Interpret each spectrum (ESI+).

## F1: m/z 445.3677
strong (>30%): 95.0855 [C7H11+] 107.0857 [C8H11+] 109.1013 [C8H13+] 119.0857 [C9H11+] 121.1011 [C9H13+] 133.1015 [C10H13+] 145.1019 [C11H13+] 147.1171 [C11H15+] 149.0965 [C10H13O+] 159.1171 [C12H15+] 161.1327 [C12H17+] 175.1486 [C13H19+] 177.1637 [C13H21+] 189.1638 [C14H21+] 201.1641 [C15H21+] 219.1747 [C15H23O+] 409.3493 427.3591 [C29H47O2+ (loss of H2O)]
Call: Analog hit: Allobetulin | CC1(C)CCC23CCC4(C)C(CCC5C6(C)CCC(O)C(C)(C)C6CCC54C)C2C1OC3 | [M+H]+ | delta +1.9793 | +O -CH2. (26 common, 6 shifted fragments) That gives C29H48O3 ([M+H]+). The formula is firmer than the structure. RT 5.8 min.

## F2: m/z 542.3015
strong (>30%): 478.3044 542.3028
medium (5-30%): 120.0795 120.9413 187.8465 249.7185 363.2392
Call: Unassigned. RT 5.8 min.

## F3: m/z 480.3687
strong (>30%): 409.3103 [C28H41O2+ (loss of H9NO3)] 427.3218 [C28H43O3+ (loss of 2 H2O + NH3)]
medium (5-30%): 81.0702 [C6H9+] 95.0855 [C7H11+] 105.0703 [C8H9+] 107.0856 [C8H11+] 109.1015 [C8H13+] 121.1014 [C9H13+] 126.0222 133.1018 [C10H13+] 145.1019 [C11H13+] 201.1645 [C15H21+] 213.1643 [C16H21+] 227.1804 [C17H23+] 253.1953 [C19H25+] 255.2102 [C19H27+] 295.2421 410.3129
Call: Level 3: related to the [M+NH4]+ ion of trihydroxycholestanoic acid, CC(CCCC(C)C1CCC2C3C(O)CC4CC(O)CCC4(C)C3CC(O)C12C)C(=O)O, with +C (+12.0000 Da). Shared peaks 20, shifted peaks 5. Ion C28H50NO5+, neutral C28H46O5. The formula is firmer than the structure. RT 5.9 min.

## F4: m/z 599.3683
strong (>30%): 146.0602 [C9H8NO+] 174.0552 [C10H8NO2+] 192.0657 [C10H10NO3+] 355.2638 [C24H35O2+]
weak (<5%): 81.0700 140.0686 145.1012 147.0639 147.1171 175.0586 193.0694 199.1482 227.1436 319.2426 337.2524 356.2666 373.2737 447.3483
Call: Ion C34H51N2O7+, likely [M+NH4]+ of C34H47NO7; structure open. Likely class: Steroids and steroid derivatives. (p = 0.98). RT 5.9 min.
Structure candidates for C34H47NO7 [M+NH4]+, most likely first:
0.15 CC(CCC(=O)O)C1CCC2C3C(O)CC4CC(OC(=O)CC5C(=O)Nc6ccccc65)CCC4(C)C3CC(O)C12C (in silico)
0.85 none of these

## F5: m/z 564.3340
strong (>30%): 146.0602 [C9H8NO+] 174.0552 [C10H8NO2+] 192.0657 [C10H10NO3+] 355.2635 [C24H35O2+]
medium (5-30%): 140.0685
weak (<5%): 91.9087 107.0856 119.0862 123.1165 135.1163 159.1184 162.1125 [C7H16NO3+] 199.1485 245.1540 247.1697 351.6533 356.2656 447.3462
Call: Ion C34H46NO6+, likely [M+H]+ of C34H45NO6; structure open. Likely class: Steroids and steroid derivatives. (p = 0.93). RT 5.9 min.
Structure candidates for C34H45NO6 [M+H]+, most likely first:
0.14 CC(CCC(=O)O)C1CCC2C3C(=O)CC4CC(OC(=O)CC5C(=O)Nc6ccccc65)CCC4(C)C3CCC12C (in silico)
0.05 CC(CCC(=O)O)C1CCC2C3CCC4CC(OC(=O)CC5C(=O)Nc6ccccc65)CCC4(C)C3CC(=O)C12C (in silico)
0.81 none of these
